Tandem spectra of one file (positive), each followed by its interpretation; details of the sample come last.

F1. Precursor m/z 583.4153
+++ (>30%) | 181.1226 [C11H17O2+], 583.4158 [precursor]
++ (10-30%) | 124.0874, 144.9825, 433.3111 [C30H41O2+]
+ (<10%) | 138.0665, 140.0685, 146.9806, 182.1260, 401.2847 [C29H37O+]
Best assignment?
Ion formula C40H55O3+; adduct and structure open. Another ion of the same compound would help confirm this.

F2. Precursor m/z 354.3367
+++ (>30%) | 57.0711 [C4H9+], 69.0708 [C5H9+], 81.0708 [C6H9+], 83.0865 [C6H11+], 95.0863 [C7H11+], 97.1019 [C7H13+], 111.1176 [C8H15+], 319.3007 [C22H39O+ loss of H2O + NH3], 336.3279 [C22H42NO+ loss of H2O], 354.3391 [precursor]
Best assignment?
Ion formula C22H44NO2+; adduct and structure open.

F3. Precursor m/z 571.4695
+++ (>30%) | 571.4742 [precursor]
++ (10-30%) | 55.0554 [C4H7+], 67.0553 [C5H7+], 69.0710 [C5H9+], 79.0552 [C6H7+], 81.0709 [C6H9+], 83.0865 [C6H11+], 89.0607, 93.0708 [C7H9+], 97.1021 [C7H13+]
Best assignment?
Ion formula C37H63O4+; adduct and structure open. Class: Glycerolipids.

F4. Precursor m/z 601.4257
+++ (>30%) | 165.0918 [C10H13O2+], 221.1546 [C14H21O2+], 601.4268 [precursor]
++ (10-30%) | 93.0709 [C7H9+], 105.0707 [C8H9+], 119.0864 [C9H11+], 121.1019 [C9H13+], 145.1019 [C11H13+], 147.0811 [C10H11O+], 203.1441 [C14H19O+]
What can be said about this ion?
Ion formula C40H57O4+; adduct and structure open.

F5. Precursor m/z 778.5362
+++ (>30%) | 86.0974 [C5H12N+], 146.9824 [C2H5NaO4P+]
++ (10-30%) | 81.0710 [C6H9+], 95.0865 [C7H11+], 96.8613, 184.0742, 595.4732, 778.5389 [precursor]
+ (<10%) | 67.0555 [C5H7+], 719.4668 [C39H69NaO8P+ loss of C3H9N]
Best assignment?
[M+Na]+ of PC 34:3, C42H78NO8P.

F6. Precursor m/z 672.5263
+++ (>30%) | 89.0606 [C4H9O2+], 133.0864 [C6H13O3+], 459.2816 [C20H43O11+]
++ (10-30%) | 96.8612, 177.1131 [C8H17O4+]
+ (<10%) | 87.0452 [C4H7O2+], 672.5295 [precursor]
What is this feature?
C34H74NO11+; most likely C34H70O11 as [M+NH4]+. No structure assigned.
Chance of each structure for C34H70O11 [M+NH4]+: CCCCCCCCCCCCCCOCCOCCOCCOCCOCCOCCOCCOCCOCCOCCO (28%) | CCCCCCCCCCCCC(C)OCCOCCOCCOCCOCCOCCOCCOCCOCCOCCO (in silico) (5%) | not listed (67%)

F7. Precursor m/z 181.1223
+++ (>30%) | 83.0500 [C5H7O+ loss of C6H10O], 125.0604 [C7H9O2+ loss of C4H8], 163.1124 [C11H15O+ loss of H2O], 181.1230 [precursor]
++ (10-30%) | 57.0711 [C4H9+], 97.0657 [C6H9O+ loss of C5H8O]
+ (<10%) | 95.0500 [C6H7O+ loss of C5H10O], 107.0863 [C8H11+ loss of C3H6O2], 121.1020 [C9H13+ loss of C2H4O2], 145.1017 [C11H13+ loss of 2 H2O]
Identity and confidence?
Ion formula C11H17O2+; adduct and structure open.
